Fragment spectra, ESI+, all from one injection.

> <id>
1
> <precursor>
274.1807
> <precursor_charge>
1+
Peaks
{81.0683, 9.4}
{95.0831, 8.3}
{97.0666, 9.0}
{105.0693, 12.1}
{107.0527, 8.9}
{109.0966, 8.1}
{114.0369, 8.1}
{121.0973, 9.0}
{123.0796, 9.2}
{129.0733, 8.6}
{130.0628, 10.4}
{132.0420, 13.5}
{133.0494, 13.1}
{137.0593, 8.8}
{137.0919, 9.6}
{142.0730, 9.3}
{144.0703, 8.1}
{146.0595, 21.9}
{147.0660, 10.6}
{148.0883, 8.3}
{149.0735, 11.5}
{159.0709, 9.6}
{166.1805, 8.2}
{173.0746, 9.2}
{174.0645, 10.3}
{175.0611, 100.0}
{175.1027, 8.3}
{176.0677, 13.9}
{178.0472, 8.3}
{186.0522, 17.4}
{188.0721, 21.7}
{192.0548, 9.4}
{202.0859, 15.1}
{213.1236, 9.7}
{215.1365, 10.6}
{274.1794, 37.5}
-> Likely formula C17H23NO2 ([M+H]+, ion C17H24NO2+). Elutes at 8.9 min.
Candidates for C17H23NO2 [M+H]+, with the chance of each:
  3-hydroxy-2-octyl-1H-quinolin-4-one, CCCCCCCCc1nc2ccccc2c(O)c1O (in silico) 0.08
  1-hydroxy-2-octylquinolin-4-one, CCCCCCCCc1cc(=O)c2ccccc2n1O 0.04
  none of these 0.88
Assigned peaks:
  274.1794: precursor
  202.0859: C12H12NO2+ (loss of C5H12)
  175.0611: C10H9NO2+•
  146.0595: C9H8NO+ (loss of C8H16O)
  137.0593: C8H9O2+ (loss of C9H15N)
  123.0796: C8H11O+ (loss of C9H13NO)
  105.0693: C8H9+ (loss of C9H15NO2)

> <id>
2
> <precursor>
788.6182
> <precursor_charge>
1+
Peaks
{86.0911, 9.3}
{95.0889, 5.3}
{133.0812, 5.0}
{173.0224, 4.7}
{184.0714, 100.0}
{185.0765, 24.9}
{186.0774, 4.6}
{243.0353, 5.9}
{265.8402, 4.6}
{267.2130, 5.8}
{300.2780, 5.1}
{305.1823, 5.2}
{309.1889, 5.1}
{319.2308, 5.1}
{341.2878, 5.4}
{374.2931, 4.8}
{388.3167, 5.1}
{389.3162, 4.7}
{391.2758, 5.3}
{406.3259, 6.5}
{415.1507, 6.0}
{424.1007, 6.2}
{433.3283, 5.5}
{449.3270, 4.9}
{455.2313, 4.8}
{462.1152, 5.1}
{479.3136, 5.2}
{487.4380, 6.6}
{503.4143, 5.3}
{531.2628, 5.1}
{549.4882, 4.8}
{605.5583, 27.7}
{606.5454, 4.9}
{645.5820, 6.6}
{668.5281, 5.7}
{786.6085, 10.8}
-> Fragments are those of a phosphatidylcholine. Mass fits PC 36:1, C44H86NO8P, as [M+H]+. Elutes at 9.3 min.
Assigned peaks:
  645.5820: C42H77O4+ (loss of C2H10NO4P)
  606.5454: C38H72NO4+ (loss of C6H15O4P)
  605.5583: C36H78O4P+ (loss of C8H9NO4)
  549.4882: C35H65O4+
  479.3136: C24H48O7P+
  433.3283: C27H45O4+
  389.3162: C22H46O3P+
  184.0714: C9H12O4+•

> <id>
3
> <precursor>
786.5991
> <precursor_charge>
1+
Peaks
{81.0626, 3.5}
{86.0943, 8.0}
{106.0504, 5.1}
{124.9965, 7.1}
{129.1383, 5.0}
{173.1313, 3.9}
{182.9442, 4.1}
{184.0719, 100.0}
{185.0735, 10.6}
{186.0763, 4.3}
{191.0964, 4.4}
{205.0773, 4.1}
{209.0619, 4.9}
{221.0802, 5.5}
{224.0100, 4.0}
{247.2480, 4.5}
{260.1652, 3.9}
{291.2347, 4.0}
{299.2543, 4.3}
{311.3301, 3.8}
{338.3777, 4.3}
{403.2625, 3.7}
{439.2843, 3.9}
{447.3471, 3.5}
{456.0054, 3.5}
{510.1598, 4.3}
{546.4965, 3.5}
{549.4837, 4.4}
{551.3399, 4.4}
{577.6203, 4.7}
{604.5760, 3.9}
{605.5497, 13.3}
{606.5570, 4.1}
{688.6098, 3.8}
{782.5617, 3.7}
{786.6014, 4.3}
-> PC 36:2, C44H84NO8P, [M+H]+; phosphatidylcholine by its class-specific fragments. Elutes at 9.6 min.
Assigned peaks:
  786.6014: precursor
  605.5497: C39H73O4+ (loss of C5H12NO4P)
  549.4837: C35H65O4+
  338.3777: C23H48N+
  224.0100: C9H7NO4P+
  221.0802: C12H13O4+
  184.0719: C5H15NO4P+
  106.0504: C3H8NO3+

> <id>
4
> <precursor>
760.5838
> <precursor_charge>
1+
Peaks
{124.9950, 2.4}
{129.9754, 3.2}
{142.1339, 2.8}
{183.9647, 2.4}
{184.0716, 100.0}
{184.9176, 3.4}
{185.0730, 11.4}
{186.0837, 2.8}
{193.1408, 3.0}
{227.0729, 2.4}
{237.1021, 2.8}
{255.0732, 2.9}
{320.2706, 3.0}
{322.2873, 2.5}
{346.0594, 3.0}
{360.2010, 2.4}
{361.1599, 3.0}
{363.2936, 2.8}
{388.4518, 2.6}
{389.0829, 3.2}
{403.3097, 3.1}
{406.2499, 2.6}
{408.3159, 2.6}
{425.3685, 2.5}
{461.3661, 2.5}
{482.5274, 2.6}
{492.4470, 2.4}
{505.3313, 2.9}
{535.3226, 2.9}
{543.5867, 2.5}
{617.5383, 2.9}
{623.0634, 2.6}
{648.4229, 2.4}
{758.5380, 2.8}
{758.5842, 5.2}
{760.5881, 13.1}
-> Level 3: PC 34:1 | C42H82NO8P | [M+H]+. Elutes at 10.3 min.
Assigned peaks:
  184.0716: C5H15NO4P+

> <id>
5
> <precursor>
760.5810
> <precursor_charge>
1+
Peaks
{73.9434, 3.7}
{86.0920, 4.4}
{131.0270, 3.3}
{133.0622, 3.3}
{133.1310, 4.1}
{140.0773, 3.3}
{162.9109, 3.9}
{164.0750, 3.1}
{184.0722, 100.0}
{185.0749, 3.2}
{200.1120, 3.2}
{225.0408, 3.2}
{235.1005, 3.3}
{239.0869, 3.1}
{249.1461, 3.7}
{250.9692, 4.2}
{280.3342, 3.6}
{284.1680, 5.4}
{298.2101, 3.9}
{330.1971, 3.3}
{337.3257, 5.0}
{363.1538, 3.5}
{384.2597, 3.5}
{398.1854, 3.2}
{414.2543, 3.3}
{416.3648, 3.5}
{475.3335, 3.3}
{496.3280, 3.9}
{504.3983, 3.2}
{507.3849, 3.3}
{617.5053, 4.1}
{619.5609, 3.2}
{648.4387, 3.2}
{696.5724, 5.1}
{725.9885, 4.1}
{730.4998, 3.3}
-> phosphatidylcholine; PC 34:1; C42H82NO8P; [M+H]+. Sum composition; the individual chains are not resolved. Elutes at 10.8 min.
Assigned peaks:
  617.5053: C39H70O3P+ (loss of C3H13NO5)
  184.0722: C5H15NO4P+

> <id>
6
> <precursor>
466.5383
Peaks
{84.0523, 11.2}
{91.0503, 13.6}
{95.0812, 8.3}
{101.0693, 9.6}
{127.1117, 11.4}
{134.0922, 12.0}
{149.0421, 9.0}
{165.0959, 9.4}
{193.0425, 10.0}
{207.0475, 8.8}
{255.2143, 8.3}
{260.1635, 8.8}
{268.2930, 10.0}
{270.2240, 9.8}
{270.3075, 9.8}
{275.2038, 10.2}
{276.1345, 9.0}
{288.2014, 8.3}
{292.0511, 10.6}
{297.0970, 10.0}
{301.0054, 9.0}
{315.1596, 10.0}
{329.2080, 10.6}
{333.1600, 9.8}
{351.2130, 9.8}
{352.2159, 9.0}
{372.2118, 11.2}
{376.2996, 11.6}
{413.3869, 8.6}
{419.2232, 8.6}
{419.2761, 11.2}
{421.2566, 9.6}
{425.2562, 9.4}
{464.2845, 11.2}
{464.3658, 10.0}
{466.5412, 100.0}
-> No annotation. Elutes at 12.0 min.

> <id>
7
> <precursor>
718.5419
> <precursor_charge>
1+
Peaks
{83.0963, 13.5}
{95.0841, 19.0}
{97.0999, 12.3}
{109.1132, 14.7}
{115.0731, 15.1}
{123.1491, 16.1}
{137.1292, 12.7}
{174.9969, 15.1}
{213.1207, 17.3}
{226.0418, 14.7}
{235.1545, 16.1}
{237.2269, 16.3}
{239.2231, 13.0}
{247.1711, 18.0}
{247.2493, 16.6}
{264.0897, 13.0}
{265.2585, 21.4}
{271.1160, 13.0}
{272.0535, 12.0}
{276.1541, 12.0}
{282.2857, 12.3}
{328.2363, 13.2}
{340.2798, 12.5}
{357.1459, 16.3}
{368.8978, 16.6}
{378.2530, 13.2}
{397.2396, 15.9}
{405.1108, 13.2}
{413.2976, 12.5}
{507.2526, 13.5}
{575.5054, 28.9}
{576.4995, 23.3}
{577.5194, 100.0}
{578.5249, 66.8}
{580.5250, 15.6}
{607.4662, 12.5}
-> [M+H]+ of PE 34:1, C39H76NO8P (rule-based lipid annotation). Elutes at 12.3 min.
Assigned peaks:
  607.4662: C33H68O7P+ (loss of C6H9NO)
  578.5249: C33H73NO4P+ (loss of C6H4O4)
  577.5194: C37H69O4+ (loss of C2H8NO4P)
  576.4995: C36H66NO4+ (loss of C3H11O4P)
  575.5054: C37H67O4+ (loss of C2H10NO4P)
  264.0897: C14H17O3P+•
  235.1545: C11H23O5+
  97.0999: C7H13+
  95.0841: C7H11+

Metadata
Organism or sample type: Pseudomonas aeruginosa
Instrument: maXis
Study design: Pseudomonas aeruginosa strains were grown as cultures with or without bicarbonate, and the agar medium was sampled at positions through its depth and width (3D sectioning) for metabolomics. The design compares several strains (PAO1, PA14, and two cystic fibrosis isolates) with and without bicarbonate, along with medium controls.
This injection: strain: PA14; treatment: bicarbonate
Project: Bicarbonate and Pseudomonas 3D
Keywords: 3D Microbial culture
Accession: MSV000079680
